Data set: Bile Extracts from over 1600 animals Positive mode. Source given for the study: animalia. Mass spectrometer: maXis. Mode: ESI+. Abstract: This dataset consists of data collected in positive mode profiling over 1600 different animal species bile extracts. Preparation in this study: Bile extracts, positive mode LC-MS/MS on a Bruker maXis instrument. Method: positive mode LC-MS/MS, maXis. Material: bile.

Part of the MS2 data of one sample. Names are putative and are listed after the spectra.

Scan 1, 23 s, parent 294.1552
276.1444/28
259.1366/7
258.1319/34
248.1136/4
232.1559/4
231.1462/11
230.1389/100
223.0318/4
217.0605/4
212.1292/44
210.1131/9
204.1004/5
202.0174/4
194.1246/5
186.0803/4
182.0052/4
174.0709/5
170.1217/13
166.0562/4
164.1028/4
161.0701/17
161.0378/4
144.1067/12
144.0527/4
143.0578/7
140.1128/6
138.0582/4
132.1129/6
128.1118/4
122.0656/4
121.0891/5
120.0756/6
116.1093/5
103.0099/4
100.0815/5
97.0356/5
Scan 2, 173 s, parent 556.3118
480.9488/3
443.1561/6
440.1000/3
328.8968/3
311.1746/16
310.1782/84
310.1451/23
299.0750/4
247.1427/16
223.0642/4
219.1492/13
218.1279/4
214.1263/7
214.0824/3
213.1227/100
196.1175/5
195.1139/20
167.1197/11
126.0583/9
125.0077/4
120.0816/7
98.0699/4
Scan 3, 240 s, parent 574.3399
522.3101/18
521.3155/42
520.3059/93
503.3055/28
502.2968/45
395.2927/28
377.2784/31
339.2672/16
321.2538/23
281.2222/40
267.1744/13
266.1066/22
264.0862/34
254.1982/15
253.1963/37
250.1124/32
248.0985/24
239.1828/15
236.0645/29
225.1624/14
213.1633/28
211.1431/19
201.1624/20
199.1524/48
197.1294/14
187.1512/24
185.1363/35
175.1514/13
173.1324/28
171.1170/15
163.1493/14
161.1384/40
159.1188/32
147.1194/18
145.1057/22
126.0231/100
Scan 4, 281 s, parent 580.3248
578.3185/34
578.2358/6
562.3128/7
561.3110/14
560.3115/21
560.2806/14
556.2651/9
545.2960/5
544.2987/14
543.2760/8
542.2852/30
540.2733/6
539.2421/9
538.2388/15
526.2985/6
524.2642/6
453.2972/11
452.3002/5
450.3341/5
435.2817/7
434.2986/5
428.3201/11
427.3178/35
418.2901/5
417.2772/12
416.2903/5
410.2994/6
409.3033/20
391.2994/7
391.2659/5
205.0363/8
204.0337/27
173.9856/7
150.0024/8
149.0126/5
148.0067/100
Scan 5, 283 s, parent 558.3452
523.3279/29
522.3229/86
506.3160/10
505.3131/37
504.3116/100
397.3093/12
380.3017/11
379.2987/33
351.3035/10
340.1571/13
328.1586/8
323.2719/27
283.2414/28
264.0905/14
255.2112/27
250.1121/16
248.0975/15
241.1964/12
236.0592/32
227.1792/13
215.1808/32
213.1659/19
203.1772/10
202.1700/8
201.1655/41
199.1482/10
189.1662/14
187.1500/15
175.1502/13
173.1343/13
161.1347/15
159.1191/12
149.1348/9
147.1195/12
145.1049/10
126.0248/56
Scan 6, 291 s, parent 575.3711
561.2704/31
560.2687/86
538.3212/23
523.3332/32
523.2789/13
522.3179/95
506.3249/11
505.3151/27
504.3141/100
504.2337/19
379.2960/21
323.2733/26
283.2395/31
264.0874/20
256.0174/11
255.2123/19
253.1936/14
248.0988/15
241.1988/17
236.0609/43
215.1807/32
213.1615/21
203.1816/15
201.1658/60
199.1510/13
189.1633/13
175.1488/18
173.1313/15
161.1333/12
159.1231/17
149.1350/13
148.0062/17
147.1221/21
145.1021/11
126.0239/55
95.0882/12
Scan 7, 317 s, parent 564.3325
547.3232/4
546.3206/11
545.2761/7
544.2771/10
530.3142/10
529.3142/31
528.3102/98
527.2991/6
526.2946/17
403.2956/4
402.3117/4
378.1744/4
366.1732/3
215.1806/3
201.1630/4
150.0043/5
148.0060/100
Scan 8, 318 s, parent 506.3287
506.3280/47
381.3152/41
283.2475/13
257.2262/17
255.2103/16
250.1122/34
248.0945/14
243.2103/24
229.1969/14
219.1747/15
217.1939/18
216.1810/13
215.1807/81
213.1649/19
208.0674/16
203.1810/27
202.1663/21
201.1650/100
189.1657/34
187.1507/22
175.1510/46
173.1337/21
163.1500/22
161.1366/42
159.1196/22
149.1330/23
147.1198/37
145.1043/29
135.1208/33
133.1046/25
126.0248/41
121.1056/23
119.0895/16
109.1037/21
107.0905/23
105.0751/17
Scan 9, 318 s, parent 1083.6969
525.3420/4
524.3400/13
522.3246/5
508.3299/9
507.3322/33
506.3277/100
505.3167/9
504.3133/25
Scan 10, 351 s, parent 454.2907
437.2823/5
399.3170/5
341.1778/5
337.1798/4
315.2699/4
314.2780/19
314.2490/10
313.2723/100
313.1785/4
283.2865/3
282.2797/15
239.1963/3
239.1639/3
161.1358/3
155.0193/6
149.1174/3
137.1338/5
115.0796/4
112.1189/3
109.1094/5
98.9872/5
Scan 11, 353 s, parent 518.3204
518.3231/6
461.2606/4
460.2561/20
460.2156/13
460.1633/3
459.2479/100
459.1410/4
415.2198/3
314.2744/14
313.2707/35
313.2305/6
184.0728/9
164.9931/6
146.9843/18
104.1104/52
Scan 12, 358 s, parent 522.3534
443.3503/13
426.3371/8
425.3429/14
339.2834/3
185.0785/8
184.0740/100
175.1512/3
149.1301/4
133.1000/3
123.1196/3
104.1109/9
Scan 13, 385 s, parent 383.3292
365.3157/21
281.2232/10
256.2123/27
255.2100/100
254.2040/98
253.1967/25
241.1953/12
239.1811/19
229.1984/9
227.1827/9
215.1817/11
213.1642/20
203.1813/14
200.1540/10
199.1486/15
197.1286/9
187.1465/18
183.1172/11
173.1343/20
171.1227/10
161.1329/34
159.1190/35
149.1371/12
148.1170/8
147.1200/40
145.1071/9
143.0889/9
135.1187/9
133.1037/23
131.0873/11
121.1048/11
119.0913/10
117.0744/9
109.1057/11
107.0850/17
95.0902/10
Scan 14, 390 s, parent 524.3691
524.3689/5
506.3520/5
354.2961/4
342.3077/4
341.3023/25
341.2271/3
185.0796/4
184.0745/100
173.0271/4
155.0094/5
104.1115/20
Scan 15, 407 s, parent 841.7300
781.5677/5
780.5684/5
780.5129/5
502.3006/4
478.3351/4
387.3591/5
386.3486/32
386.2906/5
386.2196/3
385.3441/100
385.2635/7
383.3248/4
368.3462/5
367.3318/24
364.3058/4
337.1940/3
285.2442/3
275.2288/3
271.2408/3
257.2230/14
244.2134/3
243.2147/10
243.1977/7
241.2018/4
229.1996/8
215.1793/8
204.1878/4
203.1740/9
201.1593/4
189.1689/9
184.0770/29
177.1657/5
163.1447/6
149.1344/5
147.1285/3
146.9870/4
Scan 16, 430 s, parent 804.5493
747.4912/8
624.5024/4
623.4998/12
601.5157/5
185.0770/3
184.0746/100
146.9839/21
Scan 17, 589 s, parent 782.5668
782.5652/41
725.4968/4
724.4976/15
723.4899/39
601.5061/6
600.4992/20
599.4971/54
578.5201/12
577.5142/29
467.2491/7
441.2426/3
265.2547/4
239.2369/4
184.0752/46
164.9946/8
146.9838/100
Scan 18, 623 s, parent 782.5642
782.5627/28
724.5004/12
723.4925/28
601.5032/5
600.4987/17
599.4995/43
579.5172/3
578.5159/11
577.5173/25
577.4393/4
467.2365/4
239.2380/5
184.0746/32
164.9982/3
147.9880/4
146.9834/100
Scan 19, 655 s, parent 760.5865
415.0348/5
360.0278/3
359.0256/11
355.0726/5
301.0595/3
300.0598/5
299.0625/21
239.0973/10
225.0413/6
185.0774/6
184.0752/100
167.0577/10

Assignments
1 (294.1552): C12H24NO7+; most likely C12H23NO7 as [M+H]+. No structure assigned. Likely class: Carboxylic acids and derivatives.
Peaks: m/z 204.1004 C12H14NO2+ | m/z 210.1131 C11H16NO3+ | m/z 212.1292 C11H18NO3+ | m/z 230.1389 C11H20NO4+ | m/z 232.1559 C11H22NO4+ | m/z 258.1319 C12H20NO5+ | m/z 276.1444 C12H22NO6+
2 (556.3118): C29H42N5O6+; most likely C29H41N5O6 as [M+H]+. No structure assigned. Likely class: Polypeptides. (p = 0.96).
Peaks: m/z 98.0699 C4H8N3+ | m/z 120.0816 C8H10N+ | m/z 195.1139 C10H15N2O2+ | m/z 213.1227 C10H17N2O3+ | m/z 218.1279 C12H16N3O+ | m/z 219.1492 C13H19N2O+ | m/z 247.1427 C14H19N2O2+ | m/z 310.1451 C19H20NO3+ | m/z 311.1746 C19H23N2O2+
Ranked candidates for C29H41N5O6 [M+H]+: CC(C)C(NC(=O)C(N)Cc1ccccc1)C(=O)N1CCCC1C(=O)N1CCCC1C(=O)N1CCCC1C(=O)O (in silico) 10% | CC(C)C(N)C(=O)NC(Cc1ccccc1)C(=O)N1CCCC1C(=O)N1CCCC1C(=O)N1CCCC1C(=O)O (in silico) 4% | not listed 86%
3 (574.3399): [M+H]+ of C29H51NO8S; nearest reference CC(CCC(O)C(C)C(=O)NCCS(=O)(=O)O)C1CCC2C3C(O)CC4CC(O)CCC4(C)C3CC(O)C12C, or a close isomer.
Peaks: m/z 126.0231 C2H8NO3S+ | m/z 145.1057 C8H17S+ | m/z 147.1194 C8H19S+ | m/z 159.1188 C9H19S+ | m/z 171.1170 C13H15+ | m/z 173.1324 C13H17+ | m/z 185.1363 C11H21S+ | m/z 187.1512 C11H23S+ | m/z 199.1524 C12H23S+ | m/z 201.1624 C15H21+ | m/z 213.1633 C16H21+ | m/z 225.1624 C17H21+ | m/z 239.1828 C15H27S+ | m/z 250.1124 C10H20NO4S+ | m/z 267.1744 C19H23O+ | m/z 395.2927 C27H39O2+ | m/z 502.2968 C29H44NO4S+ | m/z 503.3055 C26H47O7S+ | m/z 520.3059 C29H46NO5S+ | m/z 521.3155 C26H49O8S+
4 (580.3248): The ion is C29H51NNaO7S+. Likely class: Steroids and steroid derivatives. (p = 0.90).
Peaks: m/z 148.0067 C4H6NO3S+ | m/z 150.0024 C3H4NO6+ | m/z 173.9856 C5H4NO4S+ | m/z 204.0337 C7H10NO4S+ | m/z 418.2901 C23H41NNaO4+ | m/z 524.2642 C25H43NNaO7S+
Ranked candidates for C29H51NO7S [M+Na]+: CC(CCCC(C)C1CCC2C3C(O)CC4CC(O)CCC4(C)C3CC(O)C12C)C(=O)NCCS(=O)(=O)O 14% | CC(CCC(O)C(C)C(=O)NCCS(=O)(=O)O)C1CCC2C3C(O)CC4CC(O)CCC4(C)C3CCC12C (in silico) 5% | not listed 81%
5 (558.3452): C29H52NO7S+; most likely C29H51NO7S as [M+H]+. No structure assigned. (p = 0.99).
Peaks: m/z 145.1049 C8H17S+ | m/z 147.1195 C8H19S+ | m/z 159.1191 C9H19S+ | m/z 161.1347 C9H21S+ | m/z 173.1343 C10H21S+ | m/z 175.1502 C10H23S+ | m/z 187.1500 C11H23S+ | m/z 189.1662 C11H25S+ | m/z 199.1482 C15H19+ | m/z 201.1655 C12H25S+ | m/z 203.1772 C15H23+ | m/z 213.1659 C13H25S+ | m/z 227.1792 C17H23+ | m/z 236.0592 C8H14NO5S+ | m/z 250.1121 C10H20NO4S+ | m/z 264.0905 C10H18NO5S+ | m/z 283.2414 C21H31+ | m/z 328.1586 C16H26NO4S+ | m/z 340.1571 C17H26NO4S+ | m/z 351.3035 C26H39+ | m/z 504.3116 C29H46NO4S+ | m/z 522.3229 C29H48NO5S+
Ranked candidates for C29H51NO7S [M+H]+: CC(CCC(O)C(C)C(=O)NCCS(=O)(=O)O)C1CCC2C3C(O)CC4CC(O)CCC4(C)C3CCC12C (in silico) 17% | not listed 83%
6 (575.3711): C29H55N2O7S+; most likely C29H51NO7S as [M+NH4]+. No structure assigned. Likely class: Steroids and steroid derivatives. (p = 0.97).
Peaks: m/z 145.1021 C11H13+ | m/z 148.0062 C4H6NO3S+ | m/z 161.1333 C12H17+ | m/z 173.1313 C13H17+ | m/z 175.1488 C13H19+ | m/z 189.1633 C14H21+ | m/z 199.1510 C12H23S+ | m/z 201.1658 C12H25S+ | m/z 203.1816 C12H27S+ | m/z 213.1615 C16H21+ | m/z 241.1988 C15H29S+ | m/z 253.1936 C19H25+ | m/z 323.2733 C21H39S+ | m/z 504.3141 C29H46NO4S+
Ranked candidates for C29H51NO7S [M+NH4]+: CC(CCC(O)C(C)C(=O)NCCS(=O)(=O)O)C1CCC2C3C(O)CC4CC(O)CCC4(C)C3CCC12C (in silico) 17% | not listed 83%
7 (564.3325): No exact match. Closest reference: Taurodeoxycholic acid, CC(CCC(=O)NCCS(=O)(=O)O)C1CCC2C3CCC4CC(O)CCC4(C)C3CC(O)C12C ([M+Na]+ 522.2860), shifted by +42.0470 (+C3H6). So [M+Na]+ of C29H51NO6S. The link is tentative.
Peaks: m/z 148.0060 C4H6NO3S+ | m/z 150.0043 C3H4NO6+ | m/z 546.3206 C29H49NNaO5S+
8 (506.3287): The ion is C29H48NO4S+.
Peaks: m/z 119.0895 C6H15S+ | m/z 133.1046 C7H17S+ | m/z 145.1043 C8H17S+ | m/z 147.1198 C8H19S+ | m/z 149.1330 C11H17+ | m/z 159.1196 C9H19S+ | m/z 161.1366 C9H21S+ | m/z 173.1337 C13H17+ | m/z 175.1510 C10H23S+ | m/z 187.1507 C11H23S+ | m/z 189.1657 C11H25S+ | m/z 217.1939 C16H25+ | m/z 219.1747 C15H23O+ | m/z 243.2103 C18H27+ | m/z 248.0945 C10H18NO4S+ | m/z 250.1122 C10H20NO4S+ | m/z 255.2103 C19H27+ | m/z 257.2262 C19H29+ | m/z 283.2475 C18H35S+ | m/z 506.3280 C29H48NO4S+ precursor
9 (1083.6969): The ion is C58H103N2O12S2+. Likely class: Steroids and steroid derivatives.
Ranked candidates for C29H51NO6S [2M+H]+: 3alpha,7alpha-dihydroxy-5beta-cholestan-26-oyl taurine, CC(CCCC(C)C1CCC2C3C(O)CC4CC(O)CCC4(C)C3CCC12C)C(=O)NCCS(=O)(=O)O 30% | not listed 70%
10 (454.2907): LPE 16:0, C21H44NO7P, [M+H]+; lysophosphatidylethanolamine by its class-specific fragments. The spectrum gives chain length, not branching or attachment site.
Peaks: m/z 137.1338 C10H17+ | m/z 282.2797 C18H36NO+ | m/z 313.2723 C19H37O3+
11 (518.3204): [M+Na]+ of LPC 16:0, C24H50NO7P. (p = 0.93).
Peaks: m/z 146.9843 C4H4O4P+ | m/z 313.2707 C19H37O3+ | m/z 459.2479 C21H41NaO7P+ | m/z 518.3231 C24H50NNaO7P+ precursor
12 (522.3534): The ion is C26H53NO7P+. Likely class: Glycerophospholipids. (p = 0.98).
Peaks: m/z 426.3371 C21H49NO5P+
13 (383.3292): The ion is C27H43O+. Likely class: Steroids and steroid derivatives.
Peaks: m/z 107.0850 C8H11+ | m/z 161.1329 C12H17+ | m/z 183.1172 C14H15+ | m/z 187.1465 C14H19+ | m/z 199.1486 C15H19+ | m/z 213.1642 C16H21+ | m/z 239.1811 C18H23+ | m/z 241.1953 C18H25+ | m/z 253.1967 C19H25+ | m/z 255.2100 C19H27+ | m/z 281.2232 C21H29+
14 (524.3691): Level 3: C26H54NO7P | [M+H]+ | LPC 18:0 or isomer.
Peaks: m/z 341.3023 C21H41O3+ | m/z 524.3689 C26H55NO7P+ precursor
15 (841.7300): The ion is C54H97O6+.
Peaks: m/z 215.1793 C16H23+ | m/z 367.3318 C27H43+ | m/z 385.3441 C27H45O+ | m/z 387.3591 C27H47O+
16 (804.5493): [M+H]+ of PC 38:7, C46H78NO8P. (p = 0.92).
Peaks: m/z 146.9839 C4H4O4P+ | m/z 747.4912 C43H72O8P+
17 (782.5668): C42H82NNaO8P+; most likely C42H82NO8P as [M+Na]+. No structure assigned.
Peaks: m/z 146.9838 C4H4O4P+ | m/z 184.0752 C12H10NO+ | m/z 723.4899 C39H73NaO8P+ | m/z 782.5652 C42H82NNaO8P+ precursor
18 (782.5642): C42H82NNaO8P+; most likely C42H82NO8P as [M+Na]+. No structure assigned. Likely class: Glycerophospholipids. (p = 0.95).
Peaks: m/z 146.9834 C4H4O4P+ | m/z 239.2380 C16H31O+ | m/z 600.4987 C36H67NNaO4+ | m/z 723.4925 C39H73NaO8P+ | m/z 782.5627 C42H82NNaO8P+ precursor
19 (760.5865): [M+H]+ of PC 34:1, C42H82NO8P (rule-based lipid annotation).
Peaks: m/z 184.0752 C12H10NO+
